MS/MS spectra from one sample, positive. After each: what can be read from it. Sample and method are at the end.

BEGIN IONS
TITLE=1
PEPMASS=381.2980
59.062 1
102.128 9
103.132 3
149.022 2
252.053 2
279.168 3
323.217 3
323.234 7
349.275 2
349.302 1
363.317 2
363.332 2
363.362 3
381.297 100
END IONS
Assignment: Unassigned. Elutes at 3.2 min.

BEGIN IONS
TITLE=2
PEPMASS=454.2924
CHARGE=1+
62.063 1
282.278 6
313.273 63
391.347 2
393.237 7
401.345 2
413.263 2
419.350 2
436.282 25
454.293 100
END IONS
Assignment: Lipid: LPE 16:0 (C21H44NO7P, [M+H]+). The spectrum gives chain length, not branching or attachment site. Elutes at 1.7 min.
Assigned peaks: 282.278 C18H36NO+; 313.273 C19H37O3+; 393.237 C19H38O6P+; 436.282 C21H43NO6P+; 454.293 C21H45NO7P+ (precursor)

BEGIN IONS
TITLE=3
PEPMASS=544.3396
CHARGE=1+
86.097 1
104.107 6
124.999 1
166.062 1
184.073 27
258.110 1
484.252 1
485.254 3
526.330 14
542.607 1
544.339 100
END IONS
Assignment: Fragments are those of a lysophosphatidylcholine. Mass fits LPC 20:4, C28H50NO7P, as [M+H]+. Double-bond position and branching are not determined. Elutes at 1.4 min.
Assigned peaks: 104.107 C5H14NO+; 124.999 C2H6O4P+; 184.073 C5H15NO4P+; 526.330 C28H49NO6P+; 544.339 C28H51NO7P+ (precursor)

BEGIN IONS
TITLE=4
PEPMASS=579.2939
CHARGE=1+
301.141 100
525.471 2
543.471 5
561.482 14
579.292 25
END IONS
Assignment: The ion is C32H44NaO8+. Elutes at 3.2 min.

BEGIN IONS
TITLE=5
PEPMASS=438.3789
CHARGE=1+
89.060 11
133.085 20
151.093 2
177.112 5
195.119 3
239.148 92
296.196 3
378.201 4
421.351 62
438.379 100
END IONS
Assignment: Ion C23H52NO6+, likely [M+NH4]+ of C23H48O6; structure open. Elutes at 2.2 min.
Assigned peaks: 239.148 C10H23O6+; 421.351 C23H49O6+; 438.379 C23H52NO6+ (precursor)
Possible structures for C23H48O6 [M+NH4]+ (probability): 2-[2-[2-[2-(2-tridecoxyethoxy)ethoxy]ethoxy]ethoxy]ethanol, CCCCCCCCCCCCCOCCOCCOCCOCCOCCO 20%; CCCCCCCCCCCC(C)OCCOCCOCCOCCOCCO (in silico) 8%; CC(C)CC(C)CCCC(C)CCOCCOCCOCCOCCOCCO 3%; not listed 69%

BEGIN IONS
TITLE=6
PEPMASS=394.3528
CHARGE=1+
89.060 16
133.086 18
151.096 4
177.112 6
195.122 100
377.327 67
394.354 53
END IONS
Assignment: Ion C21H48NO5+, likely [M+NH4]+ of C21H44O5; structure open. Likely class: Organooxygen compounds. Elutes at 2.1 min.
Assigned peaks: 151.096 C6H15O4+; 195.122 C8H19O5+; 377.327 C21H45O5+; 394.354 C21H48NO5+ (precursor)
Possible structures for C21H44O5 [M+NH4]+ (probability): 2-[2-[2-(2-tridecoxyethoxy)ethoxy]ethoxy]ethanol, CCCCCCCCCCCCCOCCOCCOCCOCCO 26%; 2-[2-[2-[2-(11-methyldodecoxy)ethoxy]ethoxy]ethoxy]ethanol, CC(C)CCCCCCCCCCOCCOCCOCCOCCO 3%; not listed 71%

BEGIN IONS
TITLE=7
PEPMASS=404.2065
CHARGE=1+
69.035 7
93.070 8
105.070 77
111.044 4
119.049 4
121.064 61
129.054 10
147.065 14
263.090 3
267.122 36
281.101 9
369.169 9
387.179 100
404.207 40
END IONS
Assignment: Ion C22H30NO6+, likely [M+NH4]+ of C22H26O6; structure open. Elutes at 0.5 min.
Assigned peaks: 93.070 C7H9+; 105.070 C8H9+; 121.064 C8H9O+; 129.054 C6H9O3+; 147.065 C6H11O4+; 267.122 C14H19O5+; 281.101 C14H17O6+; 369.169 C22H25O5+; 387.179 C22H27O6+; 404.207 C22H30NO6+ (precursor)
Possible structures for C22H26O6 [M+NH4]+ (probability): Cc1ccc(C2OC3COC(c4ccc(C)cc4)OC3C(C(O)CO)O2)cc1 47%; Cc1cccc(C2OC3COC(c4cccc(C)c4)OC3C(C(O)CO)O2)c1 6%; Cc1ccccc1C1OC2COC(c3ccccc3C)OC2C(C(O)CO)O1 5%; Cc1ccc(C2OCC(C3OC(c4ccc(C)cc4)OC3C(O)CO)O2)cc1 4%; not listed 38%

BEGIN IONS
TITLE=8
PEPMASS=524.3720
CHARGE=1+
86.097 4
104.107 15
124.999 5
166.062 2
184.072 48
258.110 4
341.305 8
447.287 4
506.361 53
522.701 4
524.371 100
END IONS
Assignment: LPC 18:0, C26H54NO7P, [M+H]+; lysophosphatidylcholine by its class-specific fragments. The spectrum gives chain length, not branching or attachment site. Elutes at 2.4 min.
Assigned peaks: 86.097 C5H12N+; 104.107 C5H14NO+; 124.999 C2H6O4P+; 166.062 C5H13NO3P+; 184.072 C5H15NO4P+; 258.110 C8H21NO6P+; 341.305 C21H41O3+; 447.287 C23H44O6P+; 506.361 C26H53NO6P+; 524.371 C26H55NO7P+ (precursor)

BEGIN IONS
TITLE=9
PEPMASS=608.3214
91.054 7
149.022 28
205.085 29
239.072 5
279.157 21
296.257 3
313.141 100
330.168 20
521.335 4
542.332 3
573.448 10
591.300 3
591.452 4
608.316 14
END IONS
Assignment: No confident match or formula. Elutes at 1.1 min.

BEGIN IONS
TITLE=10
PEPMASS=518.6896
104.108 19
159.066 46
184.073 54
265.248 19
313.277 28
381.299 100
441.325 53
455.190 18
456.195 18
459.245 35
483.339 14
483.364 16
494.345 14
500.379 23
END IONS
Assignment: Unassigned. Elutes at 1.3 min.

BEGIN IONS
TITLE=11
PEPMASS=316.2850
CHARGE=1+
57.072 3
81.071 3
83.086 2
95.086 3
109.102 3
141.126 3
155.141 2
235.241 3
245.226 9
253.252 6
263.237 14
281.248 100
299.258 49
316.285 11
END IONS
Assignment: Ion C18H38NO3+, likely [M+NH4]+ of C18H34O3; structure open. Elutes at 1.1 min.
Assigned peaks: 245.226 C18H29+; 253.252 C17H33O+; 263.237 C18H31O+; 281.248 C18H33O2+; 299.258 C18H35O3+; 316.285 C18H38NO3+ (precursor)
Possible structures for C18H34O3 [M+NH4]+ (probability): 10-Oxooctadecanoic acid, CCCCCCCCC(=O)CCCCCCCCC(=O)O 19%; FA 18:1+1O, CCCCCCCCC1OC1CCCCCCCC(=O)O 13%; 9-Oxooctadecanoic acid, CCCCCCCCCC(=O)CCCCCCCC(=O)O 10%; 8-oxo-octadecanoic acid, CCCCCCCCCCC(=O)CCCCCCC(=O)O 3%; 12-Oxooctadecanoic acid, CCCCCCC(=O)CCCCCCCCCCC(=O)O 3%; not listed 52%

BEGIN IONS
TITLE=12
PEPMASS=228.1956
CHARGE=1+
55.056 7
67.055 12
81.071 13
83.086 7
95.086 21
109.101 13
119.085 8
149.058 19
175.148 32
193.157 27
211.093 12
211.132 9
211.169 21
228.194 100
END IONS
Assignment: The ion is C13H26NO2+. Elutes at 0.5 min.
Assigned peaks: 81.071 C6H9+; 83.086 C6H11+; 95.086 C7H11+; 109.101 C8H13+; 119.085 C9H11+; 175.148 C13H19+; 193.157 C13H21O+; 211.169 C13H23O2+; 228.194 C13H26NO2+ (precursor)

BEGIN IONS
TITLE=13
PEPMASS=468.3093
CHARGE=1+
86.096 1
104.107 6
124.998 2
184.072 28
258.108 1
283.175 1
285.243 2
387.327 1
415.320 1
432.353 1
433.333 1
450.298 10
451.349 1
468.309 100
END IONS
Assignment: Lipid: LPC 14:0 (C22H46NO7P, [M+H]+). Elutes at 1.0 min.
Assigned peaks: 86.096 C5H12N+; 104.107 C5H14NO+; 184.072 C5H15NO4P+; 285.243 C17H33O3+; 450.298 C22H45NO6P+; 468.309 C22H47NO7P+ (precursor)

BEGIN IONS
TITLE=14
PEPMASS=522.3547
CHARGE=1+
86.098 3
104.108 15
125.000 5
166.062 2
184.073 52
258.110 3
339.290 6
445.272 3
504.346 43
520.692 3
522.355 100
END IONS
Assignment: LPC 18:1, C26H52NO7P, [M+H]+; lysophosphatidylcholine by its class-specific fragments. Elutes at 1.7 min.
Assigned peaks: 104.108 C5H14NO+; 125.000 C2H6O4P+; 184.073 C5H15NO4P+; 258.110 C8H21NO6P+; 339.290 C21H39O3+; 445.272 C23H42O6P+; 504.346 C26H51NO6P+; 522.355 C26H53NO7P+ (precursor)

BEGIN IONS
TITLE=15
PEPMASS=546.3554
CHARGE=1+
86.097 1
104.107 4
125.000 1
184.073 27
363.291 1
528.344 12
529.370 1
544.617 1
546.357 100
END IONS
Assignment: Lipid: LPC 20:3 (C28H52NO7P, [M+H]+). Elutes at 1.4 min.
Assigned peaks: 104.107 C5H14NO+; 125.000 C2H6O4P+; 184.073 C5H15NO4P+; 528.344 C28H51NO6P+; 546.357 C28H53NO7P+ (precursor)

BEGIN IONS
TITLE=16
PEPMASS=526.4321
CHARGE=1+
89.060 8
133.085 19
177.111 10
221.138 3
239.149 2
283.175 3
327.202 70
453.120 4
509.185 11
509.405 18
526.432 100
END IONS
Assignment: Ion C27H60NO8+, likely [M+NH4]+ of C27H56O8; structure open. Elutes at 2.0 min.
Assigned peaks: 283.175 C12H27O7+; 327.202 C14H31O8+; 509.405 C27H57O8+; 526.432 C27H60NO8+ (precursor)

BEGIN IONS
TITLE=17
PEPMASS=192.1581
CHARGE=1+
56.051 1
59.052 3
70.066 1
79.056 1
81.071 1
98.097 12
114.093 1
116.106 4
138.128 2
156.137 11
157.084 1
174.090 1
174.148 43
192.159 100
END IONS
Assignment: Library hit: Triisopropanolamine; C9H21NO3; [M+H]+; CC(O)CN(CC(C)O)CC(C)O. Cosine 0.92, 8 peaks. Elutes at 0.5 min.
Assigned peaks: 98.097 C6H12N+; 116.106 C6H14NO+; 138.128 C9H16N+; 156.137 C9H18NO+; 174.148 C9H20NO2+; 192.159 C9H22NO3+ (precursor)

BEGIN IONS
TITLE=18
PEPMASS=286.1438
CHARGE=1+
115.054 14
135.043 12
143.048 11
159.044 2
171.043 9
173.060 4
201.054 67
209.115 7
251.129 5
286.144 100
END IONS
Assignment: Putatively Piperine (C17H19NO3, [M+H]+): O=C(C=CC=Cc1ccc2c(c1)OCO2)N1CCCCC1. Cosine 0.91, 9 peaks. Elutes at 0.5 min.
Assigned peaks: 115.054 C9H7+; 135.043 C8H7O2+; 143.048 C10H7O+; 159.044 C10H7O2+; 171.043 C11H7O2+; 173.060 C11H9O2+; 201.054 C12H9O3+; 286.144 C17H20NO3+ (precursor)

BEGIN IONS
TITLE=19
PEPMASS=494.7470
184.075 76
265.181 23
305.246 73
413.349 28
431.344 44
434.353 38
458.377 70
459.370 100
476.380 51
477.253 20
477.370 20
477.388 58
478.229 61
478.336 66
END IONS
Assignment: Unknown. Elutes at 1.5 min.

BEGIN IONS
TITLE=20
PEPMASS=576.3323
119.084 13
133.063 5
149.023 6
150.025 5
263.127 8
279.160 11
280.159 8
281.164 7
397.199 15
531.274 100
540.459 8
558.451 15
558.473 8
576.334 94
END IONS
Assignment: Unassigned. Elutes at 3.1 min.

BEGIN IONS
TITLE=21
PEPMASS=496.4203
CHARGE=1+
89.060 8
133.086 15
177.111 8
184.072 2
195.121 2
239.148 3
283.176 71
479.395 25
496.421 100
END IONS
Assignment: Ion C26H58NO7+, likely [M+NH4]+ of C26H54O7; structure open. Likely class: Organooxygen compounds. Elutes at 2.4 min.
Assigned peaks: 283.176 C12H27O7+; 479.395 C26H55O7+; 496.421 C26H58NO7+ (precursor)
Possible structures for C26H54O7 [M+NH4]+ (probability): 3,6,9,12,15,18-Hexaoxadotriacontan-1-ol, CCCCCCCCCCCCCCOCCOCCOCCOCCOCCOCCO 30%; CCCCCCCCCCCCC(C)OCCOCCOCCOCCOCCOCCO (in silico) 7%; not listed 63%

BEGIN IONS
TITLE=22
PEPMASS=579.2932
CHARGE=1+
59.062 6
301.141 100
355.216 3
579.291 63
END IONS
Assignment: The ion is C32H44NaO8+. Elutes at 1.9 min.

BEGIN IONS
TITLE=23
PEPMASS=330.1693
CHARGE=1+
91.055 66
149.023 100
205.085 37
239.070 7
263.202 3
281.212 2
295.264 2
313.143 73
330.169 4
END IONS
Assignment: [M+NH4]+ of C19H20O4: Benzyl butyl phthalate, CCCCOC(=O)c1ccccc1C(=O)OCc1ccccc1, or an isomer much like it. Likely class: Benzene and substituted derivatives. Elutes at 1.1 min.
Assigned peaks: 91.055 C7H7+; 149.023 C8H5O3+; 205.085 C12H13O3+; 313.143 C19H21O4+; 330.169 C19H24NO4+ (precursor)
Possible structures for C19H20O4 [M+NH4]+ (probability): Benzyl butyl phthalate, CCCCOC(=O)c1ccccc1C(=O)OCc1ccccc1 99%; not listed 1%

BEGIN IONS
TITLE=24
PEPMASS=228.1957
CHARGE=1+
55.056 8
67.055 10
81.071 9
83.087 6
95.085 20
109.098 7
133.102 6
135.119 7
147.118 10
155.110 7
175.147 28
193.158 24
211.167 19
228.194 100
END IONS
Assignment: The ion is C13H26NO2+. Likely class: Fatty Acyls. Elutes at 3.2 min.
Assigned peaks: 67.055 C5H7+; 81.071 C6H9+; 95.085 C7H11+; 133.102 C10H13+; 175.147 C13H19+; 193.158 C13H21O+; 228.194 C13H26NO2+ (precursor)

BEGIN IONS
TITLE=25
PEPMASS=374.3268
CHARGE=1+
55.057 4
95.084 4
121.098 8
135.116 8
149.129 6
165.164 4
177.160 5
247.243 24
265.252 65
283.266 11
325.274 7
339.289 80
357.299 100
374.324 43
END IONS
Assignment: [M+NH4]+ of MG 18:1, C21H40O4. Elutes at 2.9 min.
Assigned peaks: 135.116 C10H15+; 165.164 C12H21+; 247.243 C18H31+; 265.252 C18H33O+; 325.274 C20H37O3+; 339.289 C21H39O3+; 357.299 C21H41O4+; 374.324 C21H44NO4+ (precursor)

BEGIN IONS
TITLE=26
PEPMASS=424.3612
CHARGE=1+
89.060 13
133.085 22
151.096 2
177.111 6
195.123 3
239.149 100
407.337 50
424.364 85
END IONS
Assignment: [M+NH4]+ of C22H46O6: Laureth-5, CCCCCCCCCCCCOCCOCCOCCOCCOCCO, or an isomer much like it. Elutes at 1.7 min.
Assigned peaks: 239.149 C10H23O6+; 407.337 C22H47O6+; 424.364 C22H50NO6+ (precursor)
Possible structures for C22H46O6 [M+NH4]+ (probability): Laureth-5, CCCCCCCCCCCCOCCOCCOCCOCCOCCO 46%; CCCCCCCCCCC(C)OCCOCCOCCOCCOCCO 4%; not listed 50%

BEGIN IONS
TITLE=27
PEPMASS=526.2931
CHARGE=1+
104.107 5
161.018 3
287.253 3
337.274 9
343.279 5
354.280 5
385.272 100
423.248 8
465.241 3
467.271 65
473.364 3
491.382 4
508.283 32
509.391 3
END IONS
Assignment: [M+H]+ of LPE 22:6, C27H44NO7P (rule-based lipid annotation). Double-bond position and branching are not determined. Elutes at 1.2 min.
Assigned peaks: 337.274 C21H37O3+; 354.280 C24H36NO+; 423.248 C20H40O7P+; 508.283 C27H43NO6P+

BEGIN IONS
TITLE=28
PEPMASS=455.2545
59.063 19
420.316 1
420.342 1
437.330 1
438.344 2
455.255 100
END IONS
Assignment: Unassigned. Elutes at 0.9 min.

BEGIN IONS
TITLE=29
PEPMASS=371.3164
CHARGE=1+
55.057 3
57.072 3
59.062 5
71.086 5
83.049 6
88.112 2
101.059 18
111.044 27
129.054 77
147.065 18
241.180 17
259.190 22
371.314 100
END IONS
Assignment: The ion is C22H43O4+. Elutes at 3.4 min.
Assigned peaks: 83.049 C5H7O+; 101.059 C5H9O2+; 111.044 C6H7O2+; 129.054 C6H9O3+; 147.065 C6H11O4+; 241.180 C14H25O3+; 259.190 C14H27O4+; 371.314 C22H43O4+ (precursor)

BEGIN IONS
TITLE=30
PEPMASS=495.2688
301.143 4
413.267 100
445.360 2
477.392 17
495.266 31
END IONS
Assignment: No annotation. Elutes at 3.9 min.

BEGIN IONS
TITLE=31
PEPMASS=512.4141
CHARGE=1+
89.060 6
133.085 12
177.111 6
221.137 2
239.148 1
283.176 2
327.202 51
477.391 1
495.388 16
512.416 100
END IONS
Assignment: Ion C26H58NO8+, likely [M+NH4]+ of C26H54O8; structure open. Elutes at 1.6 min.
Assigned peaks: 89.060 C4H9O2+; 133.085 C6H13O3+; 177.111 C8H17O4+; 283.176 C12H27O7+; 327.202 C14H31O8+; 495.388 C26H55O8+; 512.416 C26H58NO8+ (precursor)
Possible structures for C26H54O8 [M+NH4]+ (probability): Dodecylheptaglycol, CCCCCCCCCCCCOCCOCCOCCOCCOCCOCCOCCO 18%; CCCCCCCCCCC(C)OCCOCCOCCOCCOCCOCCOCCO (in silico) 7%; CCCCCCCC(CCCC)OCCOCCOCCOCCOCCOCCOCCO 6%; not listed 69%

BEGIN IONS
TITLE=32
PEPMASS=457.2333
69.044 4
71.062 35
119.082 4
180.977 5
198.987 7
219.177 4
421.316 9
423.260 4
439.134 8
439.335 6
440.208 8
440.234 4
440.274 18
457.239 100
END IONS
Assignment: No confident match or formula. Elutes at 0.5 min.

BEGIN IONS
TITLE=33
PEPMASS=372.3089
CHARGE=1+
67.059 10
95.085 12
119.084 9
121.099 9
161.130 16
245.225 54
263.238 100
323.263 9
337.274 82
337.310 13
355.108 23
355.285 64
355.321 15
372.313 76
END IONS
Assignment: [M+NH4]+ of MG 18:2, C21H38O4. Elutes at 2.2 min.
Assigned peaks: 95.085 C7H11+; 245.225 C18H29+; 263.238 C18H31O+; 337.274 C21H37O3+; 355.285 C21H39O4+; 372.313 C21H42NO4+ (precursor)

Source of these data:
Run type: pooled QC
Method: QTOF positive mode
Title: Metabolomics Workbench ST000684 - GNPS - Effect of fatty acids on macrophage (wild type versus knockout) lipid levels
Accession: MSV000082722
